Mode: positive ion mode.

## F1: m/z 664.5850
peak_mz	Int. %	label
264.268	11	C18H34N+
329.216	16
337.274	22	C21H37O3+
339.290	59	C21H39O3+
365.304	24	C23H41O3+
367.322	29	C23H43O3+
395.266	7
496.270	12
515.413	52
532.436	9
608.393	7
629.549	100	C41H73O4+ (loss of H2O + NH3)
646.613	33
647.553	39
Assignment: Composition C41H78NO5+; not identified further. Class: Glycerolipids. tR 8.3 min.

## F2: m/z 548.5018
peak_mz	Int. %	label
107.050	15
121.065	2
149.060	51	C9H9O2+
163.112	7	C11H15O+
167.070	28	C9H11O3+
205.122	4	C13H17O2+
219.174	3
419.353	97	C27H47O3+
475.415	100	C31H55O3+ (loss of C4H11N)
531.477	16	C35H63O3+ (loss of NH3)
548.504	63	C35H66NO3+ precursor
Assignment: Composition C35H66NO3+; not identified further. Class: Fatty Acyls. tR 8.2 min.

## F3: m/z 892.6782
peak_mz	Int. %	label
184.073	13	C5H15NO4P+
599.499	1
723.489	1
782.566	21	C44H81NO8P+
834.596	1
889.807	1
892.676	100	C52H95NO8P+ precursor
Assignment: Lipid: PC 44:5 (C52H94NO8P, [M+H]+). tR 8.2 min.

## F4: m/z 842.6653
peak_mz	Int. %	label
184.073	24	C5H15NO4P+
640.602	1
686.614	1
764.591	3	C45H83NO6P+ (loss of C3H10O2)
784.582	1
809.690	1
823.662	5
827.614	1
827.695	41
842.660	100	C48H93NO8P+ precursor
Assignment: Fragments are those of a phosphatidylcholine. Mass fits PC 40:2, C48H92NO8P, as [M+H]+. tR 8.1 min.

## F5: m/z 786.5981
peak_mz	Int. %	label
184.073	24	C5H15NO4P+
606.618	1	C40H80NO2+
617.589	1
619.590	1
624.628	2	C40H82NO3+
645.612	1
758.569	2	C42H81NO8P+ (loss of C2H4)
760.585	28	C42H83NO8P+ (loss of C2H2)
786.602	100	C44H85NO8P+ precursor
Assignment: Level 3: PC 36:2 | C44H84NO8P | [M+H]+. tR 8.1 min.

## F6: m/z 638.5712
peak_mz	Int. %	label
247.242	1
262.253	4	C18H32N+
264.268	3
265.252	3
337.274	4
338.225	1
339.289	100	C21H39O3+
341.306	4	C21H41O3+
550.625	38
602.585	15
603.535	92	C39H71O4+ (loss of H2O + NH3)
620.600	3
621.544	9	C39H73O5+ (loss of NH3)
638.571	55	C39H76NO5+ precursor
Assignment: [M+NH4]+ of DG 18:1_18:1, C39H72O5 (rule-based lipid annotation). Chain lengths come from the fragments; sn-positions and double-bond positions are open. tR 8.1 min.

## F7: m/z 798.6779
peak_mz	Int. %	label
250.253	2
264.268	20	C18H34N+
391.283	6	C24H39O4+
600.608	11	C41H78NO+
618.619	41	C41H80NO2+
636.630	7	C41H82NO3+
657.614	2
666.636	3
668.593	14
668.649	2
704.585	4
704.663	4
780.672	100	C47H90NO7+ (loss of H2O)
798.681	49	C47H92NO8+ precursor
Assignment: Likely formula C47H91NO8 ([M+H]+, ion C47H92NO8+). Class: Sphingolipids. tR 8.2 min.

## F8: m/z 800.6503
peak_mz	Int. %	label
184.074	26	C5H15NO4P+
185.077	1
659.600	1
760.592	1
782.662	1
786.602	4
790.630	41
800.653	100	C46H91NO7P+ precursor
Assignment: Lipid: PC O-38:2 (C46H90NO7P, [M+H]+). Sum composition; the individual chains are not resolved. tR 8.1 min.

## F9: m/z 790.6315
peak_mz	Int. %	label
125.000	1
184.073	25	C5H15NO4P+
185.077	1
606.624	1
624.630	1
760.579	3
786.599	34
788.100	1
790.632	100	C44H89NO8P+ precursor
Assignment: Lipid: PC 36:0 (C44H88NO8P, [M+H]+). tR 8.1 min.

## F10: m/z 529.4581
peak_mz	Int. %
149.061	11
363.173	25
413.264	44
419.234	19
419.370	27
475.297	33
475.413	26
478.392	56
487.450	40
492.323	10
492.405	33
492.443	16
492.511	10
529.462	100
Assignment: Unassigned. tR 8.3 min.

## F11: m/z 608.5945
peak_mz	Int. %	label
235.171	3
236.236	3
238.252	3
250.253	33	C17H32N+
264.268	14	C18H34N+
268.265	5	C17H34NO+
282.278	3
475.296	3
492.436	4
529.463	10
560.570	5
572.576	12	C39H74NO+ (loss of 2 H2O)
590.586	100	C39H76NO2+ (loss of H2O)
608.596	18	C39H78NO3+ precursor
Assignment: Likely formula C39H77NO3 ([M+H]+, ion C39H78NO3+). Class: Sphingolipids. tR 8.3 min.

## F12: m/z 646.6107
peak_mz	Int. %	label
262.253	21	C18H32N+
264.270	24	C18H34N+
280.263	4
282.279	3
553.460	4
576.532	6	C37H70NO3+ (loss of C5H10)
589.450	3
589.530	5
598.591	2
610.589	10	C42H76NO+ (loss of 2 H2O)
628.541	3
628.602	100	C42H78NO2+ (loss of H2O)
629.815	2
646.610	31	C42H80NO3+ precursor
Assignment: Composition C42H80NO3+; not identified further. Class: Sphingolipids. tR 8.2 min.

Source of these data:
Species: Mus musculus
Preparation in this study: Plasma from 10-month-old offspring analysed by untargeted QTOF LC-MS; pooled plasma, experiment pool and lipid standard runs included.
Time: 10 months
Material: plasma
Treatment: maternal Mediterranean diet plus BPA
Project: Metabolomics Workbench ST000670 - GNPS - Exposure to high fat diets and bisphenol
